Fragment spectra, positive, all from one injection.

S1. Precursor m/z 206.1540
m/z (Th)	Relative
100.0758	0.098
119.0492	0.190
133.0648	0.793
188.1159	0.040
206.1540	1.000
C13H20NO+; most likely C13H19NO as [M+H]+. No structure assigned. Class: Benzene and substituted derivatives. (p = 0.99). tR 9.0 min.
Peak assignments: 206.1540: precursor; 133.0648: C9H9O+ loss of C4H11N; 119.0492: C8H7O+ loss of C5H13N; 100.0758: C5H10NO+

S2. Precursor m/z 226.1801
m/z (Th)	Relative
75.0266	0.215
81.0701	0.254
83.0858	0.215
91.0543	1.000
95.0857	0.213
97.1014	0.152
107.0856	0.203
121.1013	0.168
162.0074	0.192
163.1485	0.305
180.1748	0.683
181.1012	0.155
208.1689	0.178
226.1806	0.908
Composition C13H24NO2+; not identified further. (p = 1.00). tR 9.2 min.
Peak assignments: 226.1806: precursor; 208.1689: C13H22NO+ loss of H2O; 180.1748: C12H22N+ loss of CH2O2; 163.1485: C12H19+ loss of CH5NO2; 121.1013: C9H13+; 107.0856: C8H11+; 97.1014: C7H13+; 95.0857: C7H11+; 91.0543: C7H7+; 83.0858: C6H11+; 81.0701: C6H9+

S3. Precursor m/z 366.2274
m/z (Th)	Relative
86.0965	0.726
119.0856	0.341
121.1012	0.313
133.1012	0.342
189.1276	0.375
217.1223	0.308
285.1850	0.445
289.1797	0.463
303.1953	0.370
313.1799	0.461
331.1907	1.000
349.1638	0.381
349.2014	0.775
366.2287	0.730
Composition C20H32NO5+; not identified further. (p = 1.00). tR 8.8 min.
Peak assignments: 366.2287: precursor; 349.2014: C20H29O5+ loss of NH3; 331.1907: C20H27O4+ loss of H2O + NH3; 313.1799: C20H25O3+ loss of 2 H2O + NH3; 303.1953: C19H27O3+ loss of CH5NO2; 289.1797: C18H25O3+ loss of C2H7NO2; 285.1850: C19H25O2+ loss of CH7NO3; 217.1223: C14H17O2+; 189.1276: C13H17O+; 133.1012: C10H13+; 121.1012: C9H13+; 119.0856: C9H11+

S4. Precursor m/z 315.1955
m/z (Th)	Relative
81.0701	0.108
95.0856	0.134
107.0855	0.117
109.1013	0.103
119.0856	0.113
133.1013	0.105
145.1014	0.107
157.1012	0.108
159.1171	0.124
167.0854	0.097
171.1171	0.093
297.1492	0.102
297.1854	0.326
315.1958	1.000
Composition C20H27O3+; not identified further. (p = 1.00). tR 9.0 min.
Peak assignments: 315.1958: precursor; 297.1854: C20H25O2+ loss of H2O; 171.1171: C13H15+; 167.0854: C13H11+; 159.1171: C12H15+; 157.1012: C12H13+; 145.1014: C11H13+; 133.1013: C10H13+; 119.0856: C9H11+; 109.1013: C8H13+; 107.0855: C8H11+; 95.0856: C7H11+; 81.0701: C6H9+

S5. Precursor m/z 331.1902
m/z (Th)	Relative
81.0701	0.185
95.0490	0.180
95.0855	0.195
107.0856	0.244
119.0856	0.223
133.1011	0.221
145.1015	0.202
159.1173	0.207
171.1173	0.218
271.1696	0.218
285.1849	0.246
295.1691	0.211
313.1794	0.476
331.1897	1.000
Composition C20H27O4+; not identified further. (p = 1.00) Possibly an in-source product of S3. tR 8.9 min.
Peak assignments: 331.1897: precursor; 313.1794: C20H25O3+ loss of H2O; 295.1691: C20H23O2+ loss of 2 H2O; 285.1849: C19H25O2+ loss of CH2O2; 271.1696: C18H23O2+ loss of C2H4O2; 171.1173: C13H15+; 159.1173: C12H15+; 145.1015: C11H13+; 133.1011: C10H13+; 119.0856: C9H11+; 107.0856: C8H11+; 95.0855: C7H11+; 95.0490: C6H7O+; 81.0701: C6H9+

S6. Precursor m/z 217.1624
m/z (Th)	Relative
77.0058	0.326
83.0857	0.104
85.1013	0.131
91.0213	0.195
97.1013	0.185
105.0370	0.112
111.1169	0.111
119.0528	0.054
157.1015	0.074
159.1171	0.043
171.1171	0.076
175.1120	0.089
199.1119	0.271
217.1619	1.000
C12H25OS+; most likely C12H24OS as [M+H]+. No structure assigned. (p = 0.91). tR 8.8 min.
Peak assignments: 217.1619: precursor; 119.0528: C5H11OS+ loss of C7H14; 111.1169: C8H15+; 105.0370: C4H9OS+; 97.1013: C7H13+; 91.0213: C3H7OS+; 85.1013: C6H13+; 83.0857: C6H11+; 77.0058: C2H5OS+

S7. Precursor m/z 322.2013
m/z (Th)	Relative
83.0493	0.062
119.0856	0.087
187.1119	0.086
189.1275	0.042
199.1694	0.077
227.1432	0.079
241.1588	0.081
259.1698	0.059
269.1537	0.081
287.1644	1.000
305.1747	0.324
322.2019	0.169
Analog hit: Psilostachyin B | C=C1C(=O)OC2C1CCC(C)=C1CCC(=O)OC12C | [M+NH4]+ | delta +42.0470 | +C3H6. Likely C18H24O4, observed as [M+NH4]+. Treat the relationship as a lead only. tR 8.6 min.
Peak assignments: 322.2019: precursor; 305.1747: C18H25O4+ loss of NH3; 287.1644: C18H23O3+ loss of H2O + NH3; 269.1537: C18H21O2+ loss of 2 H2O + NH3; 259.1698: C17H23O2+ loss of CH5NO2; 241.1588: C17H21O+ loss of CH7NO3; 227.1432: C16H19O+ loss of C2H9NO3; 189.1275: C13H17O+; 187.1119: C13H15O+; 119.0856: C9H11+

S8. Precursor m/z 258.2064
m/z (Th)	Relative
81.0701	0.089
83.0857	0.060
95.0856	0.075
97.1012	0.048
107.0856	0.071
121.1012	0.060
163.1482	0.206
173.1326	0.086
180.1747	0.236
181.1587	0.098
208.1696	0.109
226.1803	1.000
Composition C14H28NO3+; not identified further. Class: Fatty Acyls. (p = 1.00). tR 9.2 min.
Peak assignments: 226.1803: C13H24NO2+ loss of CH4O; 208.1696: C13H22NO+ loss of CH6O2; 181.1587: C12H21O+ loss of C2H7NO2; 180.1747: C12H22N+ loss of C2H6O3; 173.1326: C13H17+ loss of CH11NO3; 163.1482: C12H19+ loss of C2H9NO3; 121.1012: C9H13+; 107.0856: C8H11+; 97.1012: C7H13+; 95.0856: C7H11+; 83.0857: C6H11+; 81.0701: C6H9+

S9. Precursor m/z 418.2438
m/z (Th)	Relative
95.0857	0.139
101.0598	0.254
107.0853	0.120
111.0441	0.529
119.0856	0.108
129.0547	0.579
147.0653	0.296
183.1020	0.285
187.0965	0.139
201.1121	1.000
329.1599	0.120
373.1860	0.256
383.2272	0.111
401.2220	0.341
Composition C20H36NO8+; not identified further. (p = 1.00). tR 9.1 min.
Peak assignments: 373.1860: C18H29O8+ loss of C2H7N; 329.1599: C16H25O7+ loss of C4H11NO; 201.1121: C10H17O4+; 187.0965: C9H15O4+; 183.1020: C10H15O3+; 147.0653: C6H11O4+; 129.0547: C6H9O3+; 119.0856: C9H11+; 111.0441: C6H7O2+; 107.0853: C8H11+; 101.0598: C5H9O2+; 95.0857: C7H11+

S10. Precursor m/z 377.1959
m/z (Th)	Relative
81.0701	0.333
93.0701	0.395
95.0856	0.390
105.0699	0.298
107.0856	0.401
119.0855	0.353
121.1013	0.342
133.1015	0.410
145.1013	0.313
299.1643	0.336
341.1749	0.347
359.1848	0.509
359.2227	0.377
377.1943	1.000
C21H29O6+; most likely C21H28O6 as [M+H]+. No structure assigned. (p = 0.86). tR 8.6 min.
Peak assignments: 377.1943: precursor; 359.1848: C21H27O5+ loss of H2O; 341.1749: C21H25O4+ loss of 2 H2O; 299.1643: C19H23O3+ loss of C2H6O3; 145.1013: C11H13+; 133.1015: C10H13+; 121.1013: C9H13+; 119.0855: C9H11+; 107.0856: C8H11+; 105.0699: C8H9+; 95.0856: C7H11+; 93.0701: C7H9+; 81.0701: C6H9+

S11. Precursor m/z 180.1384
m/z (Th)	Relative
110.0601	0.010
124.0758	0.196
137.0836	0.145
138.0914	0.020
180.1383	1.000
Composition C11H18NO+; not identified further. (p = 1.00). tR 8.8 min.
Peak assignments: 180.1383: precursor; 138.0914: C8H12NO+ loss of C3H6; 137.0836: C8H11NO+•; 124.0758: C7H10NO+ loss of C4H8; 110.0601: C6H8NO+ loss of C5H10

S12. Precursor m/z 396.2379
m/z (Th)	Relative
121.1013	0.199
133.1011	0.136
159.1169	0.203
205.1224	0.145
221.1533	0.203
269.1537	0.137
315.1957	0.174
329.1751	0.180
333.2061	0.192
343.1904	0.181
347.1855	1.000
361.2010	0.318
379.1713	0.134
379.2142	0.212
C21H34NO6+; most likely C21H30O6 as [M+NH4]+. No structure assigned. (p = 0.94). tR 8.8 min.
Peak assignments: 361.2010: C21H29O5+ loss of H2O + NH3; 347.1855: C20H27O5+ loss of CH7NO; 343.1904: C21H27O4+ loss of 2 H2O + NH3; 333.2061: C20H29O4+ loss of CH5NO2; 329.1751: C20H25O4+ loss of CH9NO2; 315.1957: C20H27O3+ loss of CH7NO3; 269.1537: C18H21O2+; 221.1533: C14H21O2+; 205.1224: C13H17O2+; 159.1169: C12H15+; 133.1011: C10H13+; 121.1013: C9H13+

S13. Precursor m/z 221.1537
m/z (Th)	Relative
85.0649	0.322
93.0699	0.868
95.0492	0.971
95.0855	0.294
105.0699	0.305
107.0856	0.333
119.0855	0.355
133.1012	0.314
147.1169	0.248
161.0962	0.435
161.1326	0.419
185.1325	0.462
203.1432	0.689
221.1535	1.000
Composition C14H21O2+; not identified further. (p = 0.99). tR 9.0 min.
Peak assignments: 221.1535: precursor; 203.1432: C14H19O+ loss of H2O; 185.1325: C14H17+ loss of 2 H2O; 161.1326: C12H17+ loss of C2H4O2; 161.0962: C11H13O+ loss of C3H8O; 147.1169: C11H15+ loss of C3H6O2; 133.1012: C10H13+ loss of C4H8O2; 119.0855: C9H11+; 107.0856: C8H11+; 105.0699: C8H9+; 95.0855: C7H11+; 95.0492: C6H7O+; 93.0699: C7H9+; 85.0649: C5H9O+

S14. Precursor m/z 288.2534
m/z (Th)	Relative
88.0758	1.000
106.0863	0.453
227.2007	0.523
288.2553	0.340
Putatively Lauryl diethanolamide (C16H33NO3, [M+H]+): C(CCCCCCC)CCCC(=O)N(CCO)CCO Chain isomers are possible. Belongs to Lipids and lipid-like molecules > Fatty Acyls. tR 8.9 min.
Peak assignments: 288.2553: precursor; 227.2007: C14H27O2+ loss of C2H7NO; 106.0863: C4H12NO2+; 88.0758: C4H10NO+

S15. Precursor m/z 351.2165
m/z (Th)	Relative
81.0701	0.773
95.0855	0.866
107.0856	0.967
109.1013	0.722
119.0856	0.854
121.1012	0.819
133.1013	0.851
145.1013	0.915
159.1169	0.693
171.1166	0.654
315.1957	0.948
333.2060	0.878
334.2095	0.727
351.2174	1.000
Composition C20H31O5+; not identified further. (p = 1.00). tR 8.8 min.
Peak assignments: 351.2174: precursor; 333.2060: C20H29O4+ loss of H2O; 315.1957: C20H27O3+ loss of 2 H2O; 171.1166: C13H15+; 159.1169: C12H15+; 145.1013: C11H13+; 133.1013: C10H13+; 121.1012: C9H13+; 119.0856: C9H11+; 109.1013: C8H13+; 107.0856: C8H11+; 95.0855: C7H11+; 81.0701: C6H9+

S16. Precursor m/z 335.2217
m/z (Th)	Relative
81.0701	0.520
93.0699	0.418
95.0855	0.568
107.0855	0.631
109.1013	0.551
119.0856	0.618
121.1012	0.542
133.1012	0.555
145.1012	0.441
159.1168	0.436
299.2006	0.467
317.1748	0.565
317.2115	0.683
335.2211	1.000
C20H31O4+; most likely C20H30O4 as [M+H]+. No structure assigned. (p = 0.71). tR 9.1 min.
Peak assignments: 335.2211: precursor; 317.2115: C20H29O3+ loss of H2O; 299.2006: C20H27O2+ loss of 2 H2O; 159.1168: C12H15+; 145.1012: C11H13+; 133.1012: C10H13+; 121.1012: C9H13+; 119.0856: C9H11+; 109.1013: C8H13+; 107.0855: C8H11+; 95.0855: C7H11+; 93.0699: C7H9+; 81.0701: C6H9+

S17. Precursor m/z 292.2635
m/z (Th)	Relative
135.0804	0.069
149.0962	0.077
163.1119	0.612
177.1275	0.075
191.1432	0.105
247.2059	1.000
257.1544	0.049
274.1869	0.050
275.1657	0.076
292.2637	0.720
Composition C19H34NO+; not identified further. Class: Benzene and substituted derivatives. (p = 1.00). tR 9.0 min.
Peak assignments: 292.2637: precursor; 247.2059: C17H27O+ loss of C2H7N; 191.1432: C13H19O+; 177.1275: C12H17O+; 163.1119: C11H15O+; 149.0962: C10H13O+; 135.0804: C9H11O+

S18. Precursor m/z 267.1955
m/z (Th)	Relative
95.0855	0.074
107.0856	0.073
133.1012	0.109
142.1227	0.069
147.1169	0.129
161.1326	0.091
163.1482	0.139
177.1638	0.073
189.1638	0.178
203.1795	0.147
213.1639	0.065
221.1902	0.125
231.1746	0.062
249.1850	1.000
C16H27O3+; most likely C16H26O3 as [M+H]+. No structure assigned. (p = 0.96). tR 9.1 min.
Peak assignments: 249.1850: C16H25O2+ loss of H2O; 231.1746: C16H23O+ loss of 2 H2O; 221.1902: C15H25O+ loss of CH2O2; 213.1639: C16H21+ loss of 3 H2O; 203.1795: C15H23+ loss of CH2O2 + H2O; 189.1638: C14H21+ loss of C2H6O3; 177.1638: C13H21+ loss of C3H6O3; 163.1482: C12H19+; 161.1326: C12H17+; 147.1169: C11H15+; 133.1012: C10H13+; 107.0856: C8H11+; 95.0855: C7H11+

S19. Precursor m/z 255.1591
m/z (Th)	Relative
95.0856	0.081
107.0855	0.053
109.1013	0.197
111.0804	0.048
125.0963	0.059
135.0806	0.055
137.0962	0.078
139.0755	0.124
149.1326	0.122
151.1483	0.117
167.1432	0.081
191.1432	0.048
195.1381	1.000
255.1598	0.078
Composition C14H23O4+; not identified further. (p = 0.99). tR 8.6 min.
Peak assignments: 255.1598: precursor; 195.1381: C12H19O2+ loss of C2H4O2; 191.1432: C13H19O+ loss of CH2O2 + H2O; 167.1432: C11H19O+ loss of C3H4O3; 151.1483: C11H19+; 149.1326: C11H17+; 139.0755: C8H11O2+; 137.0962: C9H13O+; 135.0806: C9H11O+; 125.0963: C8H13O+; 111.0804: C7H11O+; 109.1013: C8H13+; 107.0855: C8H11+; 95.0856: C7H11+

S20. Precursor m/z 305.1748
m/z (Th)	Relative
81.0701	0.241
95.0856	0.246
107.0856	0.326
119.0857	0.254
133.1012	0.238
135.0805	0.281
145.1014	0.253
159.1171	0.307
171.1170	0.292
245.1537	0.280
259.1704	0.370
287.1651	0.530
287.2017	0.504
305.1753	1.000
Composition C18H25O4+; not identified further. (p = 1.00). tR 9.0 min.
Peak assignments: 305.1753: precursor; 287.1651: C18H23O3+ loss of H2O; 245.1537: C16H21O2+ loss of C2H4O2; 171.1170: C13H15+; 159.1171: C12H15+; 145.1014: C11H13+; 135.0805: C9H11O+; 133.1012: C10H13+; 119.0857: C9H11+; 107.0856: C8H11+; 95.0856: C7H11+; 81.0701: C6H9+

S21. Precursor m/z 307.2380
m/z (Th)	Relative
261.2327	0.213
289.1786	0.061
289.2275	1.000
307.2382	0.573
C18H31N2O2+; most likely C18H30N2O2 as [M+H]+. No structure assigned. (p = 0.73). tR 8.8 min.
Peak assignments: 307.2382: precursor; 289.2275: C18H29N2O+ loss of H2O; 261.2327: C17H29N2+ loss of CH2O2

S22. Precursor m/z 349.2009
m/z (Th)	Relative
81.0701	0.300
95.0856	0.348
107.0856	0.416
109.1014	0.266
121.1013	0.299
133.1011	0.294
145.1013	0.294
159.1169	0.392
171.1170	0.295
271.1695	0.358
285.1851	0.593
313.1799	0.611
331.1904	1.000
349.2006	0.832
C20H29O5+; most likely C20H28O5 as [M+H]+. No structure assigned. (p = 0.88). tR 9.0 min.
Peak assignments: 349.2006: precursor; 331.1904: C20H27O4+ loss of H2O; 313.1799: C20H25O3+ loss of 2 H2O; 285.1851: C19H25O2+ loss of CH2O2 + H2O; 271.1695: C18H23O2+ loss of C2H6O3; 171.1170: C13H15+; 159.1169: C12H15+; 145.1013: C11H13+; 133.1011: C10H13+; 121.1013: C9H13+; 109.1014: C8H13+; 107.0856: C8H11+; 95.0856: C7H11+; 81.0701: C6H9+

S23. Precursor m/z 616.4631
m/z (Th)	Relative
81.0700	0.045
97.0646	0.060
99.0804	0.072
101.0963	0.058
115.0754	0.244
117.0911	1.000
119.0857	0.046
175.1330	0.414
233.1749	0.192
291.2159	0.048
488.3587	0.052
PPG (10), CC(O)COC(C)COC(C)COC(C)COC(C)COC(C)COC(C)COC(C)COC(C)COC(C)CO or a close isomer (C30H62O11, [M+NH4]+). Class: Organooxygen compounds. (p = 0.92). tR 9.3 min.
Candidates for C30H62O11 [M+NH4]+, with the chance of each: 0.47 PPG (10), CC(O)COC(C)COC(C)COC(C)COC(C)COC(C)COC(C)COC(C)COC(C)COC(C)CO; 0.10 CC(O)COC(C)COC(C)COC(C)COC(C)COCC(C)OCC(C)OCC(C)OCC(C)OCC(C)O; 0.43 other
Peak assignments: 291.2159: C15H31O5+; 233.1749: C12H25O4+; 175.1330: C9H19O3+; 119.0857: C9H11+; 117.0911: C6H13O2+; 115.0754: C6H11O2+; 101.0963: C6H13O+; 99.0804: C6H11O+; 97.0646: C6H9O+; 81.0700: C6H9+

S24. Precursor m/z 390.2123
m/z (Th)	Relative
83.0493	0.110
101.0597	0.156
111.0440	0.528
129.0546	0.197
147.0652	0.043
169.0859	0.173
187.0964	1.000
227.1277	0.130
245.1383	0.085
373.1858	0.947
Composition C18H32NO8+; not identified further. (p = 1.00). tR 9.1 min.
Peak assignments: 373.1858: C18H29O8+ loss of NH3; 245.1383: C12H21O5+; 227.1277: C12H19O4+; 187.0964: C9H15O4+; 169.0859: C9H13O3+; 147.0652: C6H11O4+; 129.0546: C6H9O3+; 111.0440: C6H7O2+; 101.0597: C5H9O2+; 83.0493: C5H7O+

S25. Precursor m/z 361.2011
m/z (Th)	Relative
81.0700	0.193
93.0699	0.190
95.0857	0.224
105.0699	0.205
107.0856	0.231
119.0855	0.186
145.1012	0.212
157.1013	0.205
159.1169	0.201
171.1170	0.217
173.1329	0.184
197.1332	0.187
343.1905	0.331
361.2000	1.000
Composition C21H29O5+; not identified further. (p = 1.00). tR 8.8 min.
Peak assignments: 361.2000: precursor; 343.1905: C21H27O4+ loss of H2O; 197.1332: C15H17+; 173.1329: C13H17+; 171.1170: C13H15+; 159.1169: C12H15+; 157.1013: C12H13+; 145.1012: C11H13+; 119.0855: C9H11+; 107.0856: C8H11+; 105.0699: C8H9+; 95.0857: C7H11+; 93.0699: C7H9+; 81.0700: C6H9+

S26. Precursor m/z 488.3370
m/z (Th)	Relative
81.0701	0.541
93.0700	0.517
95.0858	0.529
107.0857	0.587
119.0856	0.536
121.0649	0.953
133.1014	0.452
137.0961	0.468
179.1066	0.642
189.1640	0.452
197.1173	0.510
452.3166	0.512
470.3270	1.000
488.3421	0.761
Unassigned. tR 8.7 min.

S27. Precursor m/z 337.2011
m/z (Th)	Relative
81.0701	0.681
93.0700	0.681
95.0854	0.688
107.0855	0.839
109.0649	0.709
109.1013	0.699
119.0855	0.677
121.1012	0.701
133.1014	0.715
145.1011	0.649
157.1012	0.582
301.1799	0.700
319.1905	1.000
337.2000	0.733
C19H29O5+; most likely C19H28O5 as [M+H]+. No structure assigned. (p = 0.83). tR 8.8 min.
Peak assignments: 337.2000: precursor; 319.1905: C19H27O4+ loss of H2O; 301.1799: C19H25O3+ loss of 2 H2O; 157.1012: C12H13+; 145.1011: C11H13+; 133.1014: C10H13+; 121.1012: C9H13+; 119.0855: C9H11+; 109.1013: C8H13+; 109.0649: C7H9O+; 107.0855: C8H11+; 95.0854: C7H11+; 93.0700: C7H9+; 81.0701: C6H9+

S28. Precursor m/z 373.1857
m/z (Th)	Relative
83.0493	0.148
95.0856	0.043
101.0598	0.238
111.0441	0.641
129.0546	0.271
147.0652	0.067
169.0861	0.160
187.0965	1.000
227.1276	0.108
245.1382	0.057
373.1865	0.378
Composition C18H29O8+; not identified further. (p = 0.96). tR 9.2 min.
Peak assignments: 373.1865: precursor; 245.1382: C12H21O5+; 227.1276: C12H19O4+; 187.0965: C9H15O4+; 169.0861: C9H13O3+; 147.0652: C6H11O4+; 129.0546: C6H9O3+; 111.0441: C6H7O2+; 101.0598: C5H9O2+; 95.0856: C7H11+; 83.0493: C5H7O+

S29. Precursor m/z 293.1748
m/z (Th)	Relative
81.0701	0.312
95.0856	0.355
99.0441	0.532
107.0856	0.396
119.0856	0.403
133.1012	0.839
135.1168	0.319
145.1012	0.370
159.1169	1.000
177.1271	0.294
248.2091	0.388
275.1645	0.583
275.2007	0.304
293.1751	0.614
Composition C17H25O4+; not identified further. (p = 1.00). tR 8.9 min.
Peak assignments: 293.1751: precursor; 275.1645: C17H23O3+ loss of H2O; 177.1271: C12H17O+; 159.1169: C12H15+; 145.1012: C11H13+; 135.1168: C10H15+; 133.1012: C10H13+; 119.0856: C9H11+; 107.0856: C8H11+; 99.0441: C5H7O2+; 95.0856: C7H11+; 81.0701: C6H9+

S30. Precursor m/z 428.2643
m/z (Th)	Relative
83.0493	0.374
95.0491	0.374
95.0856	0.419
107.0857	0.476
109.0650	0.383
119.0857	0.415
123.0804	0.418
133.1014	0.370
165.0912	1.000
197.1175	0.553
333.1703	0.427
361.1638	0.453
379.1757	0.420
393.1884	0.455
Composition C22H38NO7+; not identified further. This ion alone may not settle the call. (p = 0.94). tR 8.6 min.
Peak assignments: 333.1703: C19H25O5+ loss of C3H13NO2; 197.1175: C11H17O3+; 165.0912: C10H13O2+; 133.1014: C10H13+; 123.0804: C8H11O+; 119.0857: C9H11+; 109.0650: C7H9O+; 107.0857: C8H11+; 95.0856: C7H11+; 95.0491: C6H7O+; 83.0493: C5H7O+

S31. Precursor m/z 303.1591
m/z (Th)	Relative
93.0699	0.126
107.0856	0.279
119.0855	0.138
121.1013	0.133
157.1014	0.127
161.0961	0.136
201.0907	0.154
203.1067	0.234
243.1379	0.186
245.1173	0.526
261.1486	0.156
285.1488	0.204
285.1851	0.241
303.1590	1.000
Composition C18H23O4+; not identified further. (p = 1.00). tR 8.9 min.
Peak assignments: 303.1590: precursor; 285.1488: C18H21O3+ loss of H2O; 261.1486: C16H21O3+ loss of C2H2O; 245.1173: C15H17O3+ loss of C3H6O; 243.1379: C16H19O2+ loss of C2H4O2; 203.1067: C13H15O2+; 201.0907: C13H13O2+; 161.0961: C11H13O+; 157.1014: C12H13+; 121.1013: C9H13+; 119.0855: C9H11+; 107.0856: C8H11+; 93.0699: C7H9+

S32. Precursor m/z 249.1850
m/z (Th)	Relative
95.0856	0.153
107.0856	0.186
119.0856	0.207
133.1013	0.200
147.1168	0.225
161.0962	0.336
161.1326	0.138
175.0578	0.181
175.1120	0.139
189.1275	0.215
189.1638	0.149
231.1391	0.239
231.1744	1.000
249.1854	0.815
C16H25O2+; most likely C16H24O2 as [M+H]+. No structure assigned. (p = 0.81). tR 9.2 min.
Peak assignments: 249.1854: precursor; 231.1744: C16H23O+ loss of H2O; 189.1638: C14H21+ loss of C2H4O2; 189.1275: C13H17O+ loss of C3H8O; 175.1120: C12H15O+ loss of C4H10O; 161.1326: C12H17+ loss of C4H8O2; 161.0962: C11H13O+ loss of C5H12O; 147.1168: C11H15+; 133.1013: C10H13+; 119.0856: C9H11+; 107.0856: C8H11+; 95.0856: C7H11+

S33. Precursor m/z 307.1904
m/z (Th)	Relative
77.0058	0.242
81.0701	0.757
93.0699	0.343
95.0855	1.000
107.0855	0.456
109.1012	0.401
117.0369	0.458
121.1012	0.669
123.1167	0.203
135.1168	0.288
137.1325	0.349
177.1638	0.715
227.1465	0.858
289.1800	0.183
Composition C18H27O4+; not identified further. (p = 1.00). tR 9.1 min.
Peak assignments: 289.1800: C18H25O3+ loss of H2O; 177.1638: C13H21+; 137.1325: C10H17+; 135.1168: C10H15+; 123.1167: C9H15+; 121.1012: C9H13+; 109.1012: C8H13+; 107.0855: C8H11+; 95.0855: C7H11+; 93.0699: C7H9+; 81.0701: C6H9+

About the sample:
Source given for the study: environmental samples
MS platform: Q Exactive
Study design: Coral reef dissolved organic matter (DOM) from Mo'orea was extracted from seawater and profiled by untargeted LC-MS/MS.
Sample metadata: method: Q Exactive LC-MS/MS, PPL extract; setting: coral reef, Mo'orea; material: seawater DOM (PPL extract)
Study: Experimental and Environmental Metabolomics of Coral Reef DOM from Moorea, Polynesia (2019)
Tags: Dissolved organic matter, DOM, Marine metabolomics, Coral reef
